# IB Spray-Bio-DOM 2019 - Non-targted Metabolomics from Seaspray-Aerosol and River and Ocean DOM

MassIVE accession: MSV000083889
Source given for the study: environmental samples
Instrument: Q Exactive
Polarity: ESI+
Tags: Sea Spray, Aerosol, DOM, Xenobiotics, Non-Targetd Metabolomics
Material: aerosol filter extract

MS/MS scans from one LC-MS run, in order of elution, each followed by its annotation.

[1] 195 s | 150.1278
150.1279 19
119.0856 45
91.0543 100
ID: Composition C10H16N+; not identified further. Class: Benzene and substituted derivatives. Confidence 1.00.
Peak formulas, by exact mass: m/z 150.1279 precursor; m/z 119.0856 C9H11+ (loss of CH5N); m/z 91.0543 C7H7+ (loss of C3H9N)

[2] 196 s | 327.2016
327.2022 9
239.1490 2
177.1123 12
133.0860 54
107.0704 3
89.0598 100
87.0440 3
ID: Composition C14H31O8+; not identified further. Class: Organooxygen compounds. Confidence 1.00.
Peak formulas, by exact mass: m/z 327.2022 precursor; m/z 177.1123 C8H17O4+; m/z 133.0860 C6H13O3+; m/z 89.0598 C4H9O2+

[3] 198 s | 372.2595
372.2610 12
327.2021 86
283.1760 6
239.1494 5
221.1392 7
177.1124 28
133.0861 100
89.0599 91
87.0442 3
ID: Likely formula C16H34O8 ([M+NH4]+, ion C16H38NO8+). Class: Organooxygen compounds. Confidence 0.96.
Chance of each structure for C16H34O8 [M+NH4]+: CCOCCOCCOCCOCCOCCOCCOCCO: 0.20; other: 0.80
Peak formulas, by exact mass: m/z 372.2610 precursor; m/z 327.2021 C14H31O8+ (loss of C2H7N); m/z 283.1760 C12H27O7+ (loss of C4H11NO); m/z 239.1494 C10H23O6+; m/z 177.1124 C8H17O4+; m/z 133.0861 C6H13O3+; m/z 89.0599 C4H9O2+

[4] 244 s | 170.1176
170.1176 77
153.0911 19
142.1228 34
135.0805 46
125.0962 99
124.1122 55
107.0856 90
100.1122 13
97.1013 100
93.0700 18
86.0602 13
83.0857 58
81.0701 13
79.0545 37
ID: Composition C9H16NO2+; not identified further. Confidence 1.00.
Peak formulas, by exact mass: m/z 170.1176 precursor; m/z 153.0911 C9H13O2+ (loss of NH3); m/z 142.1228 C8H16NO+ (loss of CO); m/z 135.0805 C9H11O+ (loss of H2O + NH3); m/z 125.0962 C8H13O+ (loss of CH3NO); m/z 124.1122 C8H14N+ (loss of CH2O2); m/z 107.0856 C8H11+ (loss of CH5NO2); m/z 100.1122 C6H14N+ (loss of C3H2O2); m/z 97.1013 C7H13+ (loss of C2H3NO2); m/z 93.0700 C7H9+ (loss of C2H7NO2); m/z 86.0602 C4H8NO+ (loss of C5H8O); m/z 83.0857 C6H11+ (loss of C3H5NO2); m/z 81.0701 C6H9+ (loss of C3H7NO2); m/z 79.0545 C6H7+ (loss of C3H9NO2)

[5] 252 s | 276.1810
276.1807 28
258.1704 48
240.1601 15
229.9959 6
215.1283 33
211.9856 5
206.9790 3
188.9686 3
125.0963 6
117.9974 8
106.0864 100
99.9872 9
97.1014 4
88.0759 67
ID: Likely formula C13H25NO5 ([M+H]+, ion C13H26NO5+). Confidence 0.99.
Chance of each structure for C13H25NO5 [M+H]+: O=C(O)CCCCCCCC(=O)OCCNCCO (in silico): 0.19; O=C(O)CCCCCCCC(=O)N(CCO)CCO (in silico): 0.05; other: 0.76
Peak formulas, by exact mass: m/z 276.1807 precursor; m/z 258.1704 C13H24NO4+ (loss of H2O); m/z 240.1601 C13H22NO3+ (loss of 2 H2O); m/z 215.1283 C11H19O4+ (loss of C2H7NO); m/z 125.0963 C8H13O+; m/z 106.0864 C4H12NO2+; m/z 97.1014 C7H13+; m/z 88.0759 C4H10NO+

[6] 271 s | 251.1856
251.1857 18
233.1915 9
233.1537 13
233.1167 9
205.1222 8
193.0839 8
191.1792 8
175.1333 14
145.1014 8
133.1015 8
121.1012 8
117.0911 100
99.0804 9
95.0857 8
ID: Likely formula C12H26O5 ([M+H]+, ion C12H27O5+). Confidence 0.92.
Chance of each structure for C12H26O5 [M+H]+: Tetrapropylene glycol, CC(O)COC(C)COC(C)COC(C)CO: 0.15; 3-[3-[3-(3-hydroxypropoxy)propoxy]propoxy]propan-1-ol, OCCCOCCCOCCCOCCCO: 0.07; CC(O)COC(C)COCC(C)OCC(C)O: 0.06; CC(O)COCC(C)OC(C)COCC(C)O: 0.04; other: 0.68
Peak formulas, by exact mass: m/z 251.1857 precursor; m/z 175.1333 C9H19O3+ (loss of C3H8O2); m/z 133.1015 C10H13+; m/z 121.1012 C9H13+; m/z 117.0911 C6H13O2+; m/z 99.0804 C6H11O+; m/z 95.0857 C7H11+

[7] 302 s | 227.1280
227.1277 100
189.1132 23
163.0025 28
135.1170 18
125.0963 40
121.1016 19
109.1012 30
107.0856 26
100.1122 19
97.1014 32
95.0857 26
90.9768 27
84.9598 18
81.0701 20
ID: Likely formula C12H18O4 ([M+H]+, ion C12H19O4+). Confidence 0.91.
Chance of each structure for C12H18O4 [M+H]+: C#CCOC(=O)CCCCCCCC(=O)O (in silico): 0.13; bis(prop-2-enyl) hexanedioate, C=CCOC(=O)CCCCC(=O)OCC=C: 0.12; [(2E,6E)-8-acetyloxyocta-2,6-dienyl] acetate, CC(=O)OCC=CCCC=CCOC(C)=O: 0.05; other: 0.70
Peak formulas, by exact mass: m/z 227.1277 precursor; m/z 189.1132 C9H17O4+ (loss of C3H2); m/z 135.1170 C10H15+ (loss of C2H4O4); m/z 125.0963 C8H13O+; m/z 121.1016 C9H13+; m/z 109.1012 C8H13+; m/z 107.0856 C8H11+; m/z 97.1014 C7H13+; m/z 95.0857 C7H11+; m/z 81.0701 C6H9+

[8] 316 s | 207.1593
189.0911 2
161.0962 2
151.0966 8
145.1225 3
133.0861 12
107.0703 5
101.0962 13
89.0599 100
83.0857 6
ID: Best structure, with high confidence: Triethylene glycol monobutyl ether, CCCCOCCOCCOCCO (C10H22O4, [M+H]+). Class: Organooxygen compounds. Confidence 0.97.
Chance of each structure for C10H22O4 [M+H]+: Triethylene glycol monobutyl ether, CCCCOCCOCCOCCO: 0.97; other: 0.03
Peak formulas, by exact mass: m/z 151.0966 C6H15O4+ from *OCCOCCOCCO; m/z 133.0861 C6H13O3+ from *CCOCCOCCO; m/z 107.0703 C4H11O3+ from *OCCOCCO; m/z 101.0962 C6H13O+ from *CCOCCCC; m/z 89.0599 C4H9O2+ from *CCOCCO; m/z 83.0857 C6H11+

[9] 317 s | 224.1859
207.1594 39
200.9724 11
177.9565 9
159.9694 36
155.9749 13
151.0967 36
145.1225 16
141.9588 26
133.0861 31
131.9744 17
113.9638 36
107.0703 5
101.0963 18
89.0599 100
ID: Best structure, with high confidence: Triethylene glycol monobutyl ether, CCCCOCCOCCOCCO (C10H22O4, [M+NH4]+). Class: Organooxygen compounds. Confidence 0.99.
Chance of each structure for C10H22O4 [M+NH4]+: Triethylene glycol monobutyl ether, CCCCOCCOCCOCCO: 0.99; other: 0.01
Peak formulas, by exact mass: m/z 207.1594 C10H23O4+ (loss of NH3); m/z 151.0967 C6H15O4+ from *OCCOCCOCCO; m/z 145.1225 C8H17O2+ from *CCOCCOCCCC; m/z 107.0703 C4H11O3+ from *OCCOCCO; m/z 101.0963 C6H13O+ from *CCOCCCC; m/z 89.0599 C4H9O2+ from *CCOCCO

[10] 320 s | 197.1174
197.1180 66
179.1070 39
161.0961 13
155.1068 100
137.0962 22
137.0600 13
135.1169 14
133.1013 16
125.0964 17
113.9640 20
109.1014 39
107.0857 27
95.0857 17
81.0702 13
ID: Composition C11H17O3+; not identified further. Confidence 1.00.
Peak formulas, by exact mass: m/z 197.1180 precursor; m/z 179.1070 C11H15O2+ (loss of H2O); m/z 161.0961 C11H13O+ (loss of 2 H2O); m/z 155.1068 C9H15O2+ (loss of C2H2O); m/z 137.0962 C9H13O+ (loss of C2H4O2); m/z 137.0600 C8H9O2+ (loss of C3H8O); m/z 135.1169 C10H15+ (loss of CH2O3); m/z 133.1013 C10H13+ (loss of CH2O2 + H2O); m/z 125.0964 C8H13O+ (loss of C3H4O2); m/z 109.1014 C8H13+ (loss of C3H4O3); m/z 107.0857 C8H11+ (loss of C3H6O3); m/z 95.0857 C7H11+; m/z 81.0702 C6H9+

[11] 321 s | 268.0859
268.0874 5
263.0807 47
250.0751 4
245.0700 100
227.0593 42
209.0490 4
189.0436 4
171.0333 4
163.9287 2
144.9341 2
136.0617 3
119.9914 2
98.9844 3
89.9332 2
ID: No annotation.

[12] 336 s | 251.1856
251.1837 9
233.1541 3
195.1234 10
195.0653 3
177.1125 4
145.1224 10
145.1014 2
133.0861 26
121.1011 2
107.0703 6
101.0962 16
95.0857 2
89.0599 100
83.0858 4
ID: Level 3: C12H26O5 | [M+H]+ | Tetraethyleneglycol monobutyl ether or isomer | CCCCOCCOCCOCCOCCO.
Peak formulas, by exact mass: m/z 251.1837 precursor; m/z 195.1234 C8H19O5+ (loss of C4H8); m/z 177.1125 C8H17O4+ (loss of C4H10O); m/z 145.1224 C8H17O2+; m/z 133.0861 C6H13O3+; m/z 107.0703 C4H11O3+; m/z 101.0962 C6H13O+; m/z 89.0599 C4H9O2+; m/z 83.0858 C6H11+

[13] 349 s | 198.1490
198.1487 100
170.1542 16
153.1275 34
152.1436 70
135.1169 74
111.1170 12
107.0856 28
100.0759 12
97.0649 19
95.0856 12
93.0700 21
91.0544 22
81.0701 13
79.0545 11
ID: Composition C11H20NO2+; not identified further. Confidence 1.00.
Peak formulas, by exact mass: m/z 198.1487 precursor; m/z 170.1542 C10H20NO+ (loss of CO); m/z 153.1275 C10H17O+ (loss of CH3NO); m/z 152.1436 C10H18N+ (loss of CH2O2); m/z 135.1169 C10H15+ (loss of CH5NO2); m/z 111.1170 C8H15+ (loss of C3H5NO2); m/z 107.0856 C8H11+ (loss of C3H9NO2); m/z 100.0759 C5H10NO+ (loss of C6H10O); m/z 97.0649 C6H9O+; m/z 95.0856 C7H11+; m/z 93.0700 C7H9+; m/z 91.0544 C7H7+; m/z 81.0701 C6H9+; m/z 79.0545 C6H7+

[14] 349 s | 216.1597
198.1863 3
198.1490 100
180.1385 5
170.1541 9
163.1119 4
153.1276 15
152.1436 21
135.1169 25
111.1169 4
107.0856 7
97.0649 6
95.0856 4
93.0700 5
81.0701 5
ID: Likely formula C11H21NO3 ([M+H]+, ion C11H22NO3+). Confidence 1.00.
Chance of each structure for C11H21NO3 [M+H]+: 11-amino-11-oxoundecanoic acid, NC(=O)CCCCCCCCCC(=O)O (in silico): 0.19; 11-amino-2-oxoundecanoic acid, NCCCCCCCCCC(=O)C(=O)O: 0.03; other: 0.78
Peak formulas, by exact mass: m/z 198.1490 C11H20NO2+ (loss of H2O); m/z 180.1385 C11H18NO+ (loss of 2 H2O); m/z 170.1541 C10H20NO+ (loss of CH2O2); m/z 153.1276 C10H17O+ (loss of CH5NO2); m/z 152.1436 C10H18N+ (loss of CH2O2 + H2O); m/z 135.1169 C10H15+ (loss of CH7NO3); m/z 107.0856 C8H11+; m/z 97.0649 C6H9O+; m/z 93.0700 C7H9+; m/z 81.0701 C6H9+

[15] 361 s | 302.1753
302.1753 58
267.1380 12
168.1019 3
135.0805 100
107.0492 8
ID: Composition C18H24NO3+; not identified further. Class: Benzene and substituted derivatives. Confidence 1.00.
Peak formulas, by exact mass: m/z 302.1753 precursor; m/z 267.1380 C18H19O2+ (loss of H2O + NH3); m/z 135.0805 C9H11O+; m/z 107.0492 C7H7O+

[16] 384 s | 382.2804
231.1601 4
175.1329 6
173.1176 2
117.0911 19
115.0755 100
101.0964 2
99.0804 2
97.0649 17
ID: Likely formula C18H36O7 ([M+NH4]+, ion C18H40NO7+). Class: Organooxygen compounds. Confidence 0.99.
Chance of each structure for C18H36O7 [M+NH4]+: CC(O)COC(C)COC(C)COC(C)COC(C)COCC1CO1 (in silico): 0.07; CC(O)COC(C)COCC(C)OCC(C)OCC1COC(C)(C)O1: 0.04; CC(=O)COCC(C)OCC(C)OCC(C)OCC(C)OCC(C)O (in silico): 0.03; other: 0.86
Peak formulas, by exact mass: m/z 175.1329 C9H19O3+; m/z 117.0911 C6H13O2+; m/z 115.0755 C6H11O2+; m/z 97.0649 C6H9O+

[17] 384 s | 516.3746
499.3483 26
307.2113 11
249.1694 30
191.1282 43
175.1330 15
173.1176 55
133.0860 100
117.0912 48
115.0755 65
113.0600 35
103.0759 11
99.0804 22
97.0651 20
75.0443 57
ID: Likely formula C24H50O10 ([M+NH4]+, ion C24H54NO10+). Confidence 0.95.
Peak formulas, by exact mass: m/z 499.3483 C24H51O10+ (loss of NH3); m/z 249.1694 C12H25O5+; m/z 191.1282 C9H19O4+; m/z 175.1330 C9H19O3+; m/z 173.1176 C9H17O3+; m/z 133.0860 C6H13O3+; m/z 117.0912 C6H13O2+; m/z 115.0755 C6H11O2+; m/z 113.0600 C6H9O2+; m/z 103.0759 C5H11O2+; m/z 99.0804 C6H11O+; m/z 97.0651 C6H9O+; m/z 75.0443 C3H7O2+

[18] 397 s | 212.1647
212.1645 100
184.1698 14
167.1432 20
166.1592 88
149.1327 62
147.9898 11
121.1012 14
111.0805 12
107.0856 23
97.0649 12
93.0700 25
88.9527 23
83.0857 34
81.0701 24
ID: Composition C12H22NO2+; not identified further. Confidence 1.00.
Peak formulas, by exact mass: m/z 212.1645 precursor; m/z 184.1698 C11H22NO+ (loss of CO); m/z 167.1432 C11H19O+ (loss of CH3NO); m/z 166.1592 C11H20N+ (loss of CH2O2); m/z 149.1327 C11H17+ (loss of CH5NO2); m/z 121.1012 C9H13+ (loss of C3H9NO2); m/z 111.0805 C7H11O+; m/z 107.0856 C8H11+; m/z 97.0649 C6H9O+; m/z 93.0700 C7H9+; m/z 83.0857 C6H11+; m/z 81.0701 C6H9+

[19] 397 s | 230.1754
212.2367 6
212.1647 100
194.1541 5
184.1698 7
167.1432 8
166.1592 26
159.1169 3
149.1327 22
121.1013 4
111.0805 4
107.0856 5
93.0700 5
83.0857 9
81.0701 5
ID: Likely formula C12H23NO3 ([M+H]+, ion C12H24NO3+). Class: Fatty Acyls. Confidence 0.98.
Chance of each structure for C12H23NO3 [M+H]+: 12-amino-12-oxododecanoic acid, NC(=O)CCCCCCCCCCC(=O)O (in silico): 0.21; other: 0.79
Peak formulas, by exact mass: m/z 212.1647 C12H22NO2+ (loss of H2O); m/z 194.1541 C12H20NO+ (loss of 2 H2O); m/z 184.1698 C11H22NO+ (loss of CH2O2); m/z 167.1432 C11H19O+ (loss of CH5NO2); m/z 166.1592 C11H20N+ (loss of CH2O2 + H2O); m/z 149.1327 C11H17+ (loss of CH7NO3); m/z 107.0856 C8H11+; m/z 93.0700 C7H9+; m/z 83.0857 C6H11+; m/z 81.0701 C6H9+

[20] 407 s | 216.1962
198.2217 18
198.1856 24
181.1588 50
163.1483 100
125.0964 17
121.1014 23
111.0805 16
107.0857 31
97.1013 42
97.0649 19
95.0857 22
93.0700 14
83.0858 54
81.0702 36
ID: Composition C12H26NO2+; not identified further. Confidence 1.00.
Peak formulas, by exact mass: m/z 198.1856 C12H24NO+ (loss of H2O); m/z 181.1588 C12H21O+ (loss of H2O + NH3); m/z 163.1483 C12H19+ (loss of 2 H2O + NH3); m/z 121.1014 C9H13+ (loss of C3H13NO2); m/z 111.0805 C7H11O+; m/z 107.0857 C8H11+; m/z 97.1013 C7H13+; m/z 97.0649 C6H9O+; m/z 95.0857 C7H11+; m/z 93.0700 C7H9+; m/z 83.0858 C6H11+; m/z 81.0702 C6H9+

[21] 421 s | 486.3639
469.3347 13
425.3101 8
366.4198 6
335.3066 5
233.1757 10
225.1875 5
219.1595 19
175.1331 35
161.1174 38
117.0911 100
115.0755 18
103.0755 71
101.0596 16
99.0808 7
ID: Likely formula C23H48O9 ([M+NH4]+, ion C23H52NO9+). Confidence 0.97.
Peak formulas, by exact mass: m/z 233.1757 C12H25O4+; m/z 219.1595 C11H23O4+; m/z 175.1331 C9H19O3+; m/z 161.1174 C8H17O3+; m/z 117.0911 C6H13O2+; m/z 115.0755 C6H11O2+; m/z 103.0755 C5H11O2+; m/z 101.0596 C5H9O2+; m/z 99.0808 C6H11O+

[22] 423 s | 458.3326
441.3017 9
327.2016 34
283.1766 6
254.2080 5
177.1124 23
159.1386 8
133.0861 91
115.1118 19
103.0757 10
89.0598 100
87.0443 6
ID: Likely formula C21H44O9 ([M+NH4]+, ion C21H48NO9+). Class: Organooxygen compounds. Confidence 0.99.
Chance of each structure for C21H44O9 [M+NH4]+: CCCCOCC(C)OCCOCCOCCOCCOCCOCCOCCO (in silico): 0.10; CCCCCOCCOCCOCCOCCOCCOCCOCCOCCO: 0.10; CCC(C)COCCOCCOCCOCCOCCOCCOCCOCCO: 0.06; CC(C)CCOCCOCCOCCOCCOCCOCCOCCOCCO: 0.05; other: 0.69
Peak formulas, by exact mass: m/z 327.2016 C14H31O8+; m/z 177.1124 C8H17O4+; m/z 159.1386 C9H19O2+; m/z 133.0861 C6H13O3+; m/z 115.1118 C7H15O+; m/z 103.0757 C5H11O2+; m/z 89.0598 C4H9O2+; m/z 87.0443 C4H7O2+

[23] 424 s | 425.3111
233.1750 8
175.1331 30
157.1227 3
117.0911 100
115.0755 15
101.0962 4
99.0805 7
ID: Composition C21H45O8+; not identified further. Class: Organooxygen compounds. Confidence 1.00.
Peak formulas, by exact mass: m/z 233.1750 C12H25O4+; m/z 175.1331 C9H19O3+; m/z 117.0911 C6H13O2+; m/z 115.0755 C6H11O2+; m/z 101.0962 C6H13O+; m/z 99.0805 C6H11O+

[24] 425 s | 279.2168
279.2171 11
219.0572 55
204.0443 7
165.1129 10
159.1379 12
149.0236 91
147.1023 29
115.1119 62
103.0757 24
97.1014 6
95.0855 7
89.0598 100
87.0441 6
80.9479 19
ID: Likely formula C14H30O5 ([M+H]+, ion C14H31O5+). Class: Organooxygen compounds. Confidence 0.98.
Chance of each structure for C14H30O5 [M+H]+: 1-[2-[2-[2-(2-methoxyethoxy)ethoxy]ethoxy]ethoxy]pentane, CCCCCOCCOCCOCCOCCOC: 0.18; COCCOCCOCCOCCOCCC(C)C: 0.04; other: 0.78
Peak formulas, by exact mass: m/z 279.2171 precursor; m/z 165.1129 C7H17O4+; m/z 159.1379 C9H19O2+; m/z 147.1023 C7H15O3+; m/z 115.1119 C7H15O+; m/z 103.0757 C5H11O2+; m/z 97.1014 C7H13+; m/z 95.0855 C7H11+; m/z 89.0598 C4H9O2+; m/z 87.0441 C4H7O2+

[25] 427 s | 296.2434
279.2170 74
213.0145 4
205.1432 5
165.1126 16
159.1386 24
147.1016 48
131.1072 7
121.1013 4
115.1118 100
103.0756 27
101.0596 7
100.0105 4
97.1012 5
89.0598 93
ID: Likely formula C14H30O5 ([M+NH4]+, ion C14H34NO5+). Confidence 0.96.
Chance of each structure for C14H30O5 [M+NH4]+: CCCCOCCCOCCCOCCOCCO (in silico): 0.10; CCCCOCC(C)OCC(C)OCCOCCO (in silico): 0.03; other: 0.87
Peak formulas, by exact mass: m/z 279.2170 C14H31O5+ (loss of NH3); m/z 165.1126 C7H17O4+; m/z 159.1386 C9H19O2+; m/z 147.1016 C7H15O3+; m/z 131.1072 C7H15O2+; m/z 121.1013 C9H13+; m/z 115.1118 C7H15O+; m/z 103.0756 C5H11O2+; m/z 101.0596 C5H9O2+; m/z 97.1012 C7H13+; m/z 89.0598 C4H9O2+

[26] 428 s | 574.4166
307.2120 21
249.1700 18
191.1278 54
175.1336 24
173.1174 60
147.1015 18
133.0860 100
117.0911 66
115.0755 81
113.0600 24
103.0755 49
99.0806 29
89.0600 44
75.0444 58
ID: Likely formula C27H56O11 ([M+NH4]+, ion C27H60NO11+). Confidence 0.95.
Peak formulas, by exact mass: m/z 307.2120 C15H31O6+; m/z 249.1700 C12H25O5+; m/z 191.1278 C9H19O4+; m/z 175.1336 C9H19O3+; m/z 173.1174 C9H17O3+; m/z 147.1015 C7H15O3+; m/z 133.0860 C6H13O3+; m/z 117.0911 C6H13O2+; m/z 115.0755 C6H11O2+; m/z 113.0600 C6H9O2+; m/z 103.0755 C5H11O2+; m/z 99.0806 C6H11O+; m/z 89.0600 C4H9O2+; m/z 75.0444 C3H7O2+

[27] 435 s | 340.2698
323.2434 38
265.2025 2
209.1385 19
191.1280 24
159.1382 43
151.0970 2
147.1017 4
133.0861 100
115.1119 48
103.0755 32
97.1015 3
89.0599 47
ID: Likely formula C16H34O6 ([M+NH4]+, ion C16H38NO6+). Class: Organooxygen compounds. Confidence 0.99.
Peak formulas, by exact mass: m/z 323.2434 C16H35O6+ (loss of NH3); m/z 209.1385 C9H21O5+; m/z 159.1382 C9H19O2+; m/z 133.0861 C6H13O3+; m/z 115.1119 C7H15O+; m/z 103.0755 C5H11O2+; m/z 89.0599 C4H9O2+

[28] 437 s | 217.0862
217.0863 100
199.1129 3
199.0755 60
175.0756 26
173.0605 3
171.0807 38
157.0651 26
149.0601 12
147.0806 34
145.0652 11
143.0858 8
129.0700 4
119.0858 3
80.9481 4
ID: Level 3: related to the [M+H]+ ion of Citrinin, CC1=C2C(=COC(C)C2C)C(=O)C(C(=O)O)=C1O, with -H2O2 (-34.0055 Da). 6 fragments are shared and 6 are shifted. So [M+H]+ of C13H12O3. The formula is firmer than the structure.
Peak formulas, by exact mass: m/z 217.0863 precursor; m/z 199.0755 C13H11O2+ (loss of H2O); m/z 175.0756 C11H11O2+ (loss of C2H2O); m/z 171.0807 C12H11O+ (loss of CH2O2); m/z 157.0651 C11H9O+ (loss of C2H4O2); m/z 147.0806 C10H11O+ (loss of C3H2O2); m/z 119.0858 C9H11+ (loss of C4H2O3)

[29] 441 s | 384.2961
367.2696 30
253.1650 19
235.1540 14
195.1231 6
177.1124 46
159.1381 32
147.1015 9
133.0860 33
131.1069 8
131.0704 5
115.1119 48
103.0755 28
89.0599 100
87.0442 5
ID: Likely formula C18H38O7 ([M+NH4]+, ion C18H42NO7+). Class: Organooxygen compounds. Confidence 0.99.
Peak formulas, by exact mass: m/z 367.2696 C18H39O7+ (loss of NH3); m/z 253.1650 C11H25O6+; m/z 195.1231 C8H19O5+; m/z 177.1124 C8H17O4+; m/z 159.1381 C9H19O2+; m/z 147.1015 C7H15O3+; m/z 133.0860 C6H13O3+; m/z 131.1069 C7H15O2+; m/z 131.0704 C6H11O3+; m/z 115.1119 C7H15O+; m/z 103.0755 C5H11O2+; m/z 89.0599 C4H9O2+; m/z 87.0442 C4H7O2+

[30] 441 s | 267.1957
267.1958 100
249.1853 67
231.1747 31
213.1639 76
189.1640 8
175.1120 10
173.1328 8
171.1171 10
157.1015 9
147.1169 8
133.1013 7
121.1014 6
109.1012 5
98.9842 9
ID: Likely formula C16H26O3 ([M+H]+, ion C16H27O3+). Confidence 0.95.
Peak formulas, by exact mass: m/z 267.1958 precursor; m/z 249.1853 C16H25O2+ (loss of H2O); m/z 231.1747 C16H23O+ (loss of 2 H2O); m/z 213.1639 C16H21+ (loss of 3 H2O); m/z 189.1640 C14H21+ (loss of C2H6O3); m/z 173.1328 C13H17+ (loss of C3H10O3); m/z 171.1171 C13H15+ (loss of C3H12O3); m/z 147.1169 C11H15+; m/z 133.1013 C10H13+; m/z 121.1014 C9H13+; m/z 109.1012 C8H13+

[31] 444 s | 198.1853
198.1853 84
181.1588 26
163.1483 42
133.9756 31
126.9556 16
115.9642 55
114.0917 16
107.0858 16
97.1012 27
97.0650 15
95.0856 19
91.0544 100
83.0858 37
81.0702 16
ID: Composition C12H24NO+; not identified further. Confidence 0.99.
Peak formulas, by exact mass: m/z 198.1853 precursor; m/z 181.1588 C12H21O+ (loss of NH3); m/z 163.1483 C12H19+ (loss of H2O + NH3); m/z 114.0917 C6H12NO+ (loss of C6H12); m/z 107.0858 C8H11+ (loss of C4H13NO); m/z 97.1012 C7H13+; m/z 97.0650 C6H9O+; m/z 95.0856 C7H11+; m/z 91.0544 C7H7+; m/z 83.0858 C6H11+; m/z 81.0702 C6H9+

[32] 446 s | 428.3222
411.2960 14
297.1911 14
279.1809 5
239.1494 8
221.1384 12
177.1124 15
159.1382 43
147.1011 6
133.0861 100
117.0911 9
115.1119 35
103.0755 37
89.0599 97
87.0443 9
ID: Likely formula C20H42O8 ([M+NH4]+, ion C20H46NO8+). Class: Organooxygen compounds. Confidence 0.99.
Chance of each structure for C20H42O8 [M+NH4]+: CCC(C)COCCOCCOCCOCCOCCOCCOCCOC: 0.07; CCCCCOCCOCCOCCOCCOCCOCCOCCOC: 0.06; other: 0.87
Peak formulas, by exact mass: m/z 411.2960 C20H43O8+ (loss of NH3); m/z 297.1911 C13H29O7+; m/z 239.1494 C10H23O6+; m/z 221.1384 C10H21O5+; m/z 177.1124 C8H17O4+; m/z 159.1382 C9H19O2+; m/z 147.1011 C7H15O3+; m/z 133.0861 C6H13O3+; m/z 117.0911 C6H13O2+; m/z 115.1119 C7H15O+; m/z 103.0755 C5H11O2+; m/z 89.0599 C4H9O2+; m/z 87.0443 C4H7O2+

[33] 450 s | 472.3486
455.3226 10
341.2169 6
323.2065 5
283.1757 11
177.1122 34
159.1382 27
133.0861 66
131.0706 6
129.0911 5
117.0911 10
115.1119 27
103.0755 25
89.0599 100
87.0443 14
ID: Likely formula C22H46O9 ([M+NH4]+, ion C22H50NO9+). Class: Organooxygen compounds. Confidence 0.98.
Peak formulas, by exact mass: m/z 455.3226 C22H47O9+ (loss of NH3); m/z 341.2169 C15H33O8+; m/z 283.1757 C12H27O7+; m/z 177.1122 C8H17O4+; m/z 159.1382 C9H19O2+; m/z 133.0861 C6H13O3+; m/z 131.0706 C6H11O3+; m/z 129.0911 C7H13O2+; m/z 117.0911 C6H13O2+; m/z 115.1119 C7H15O+; m/z 103.0755 C5H11O2+; m/z 89.0599 C4H9O2+; m/z 87.0443 C4H7O2+
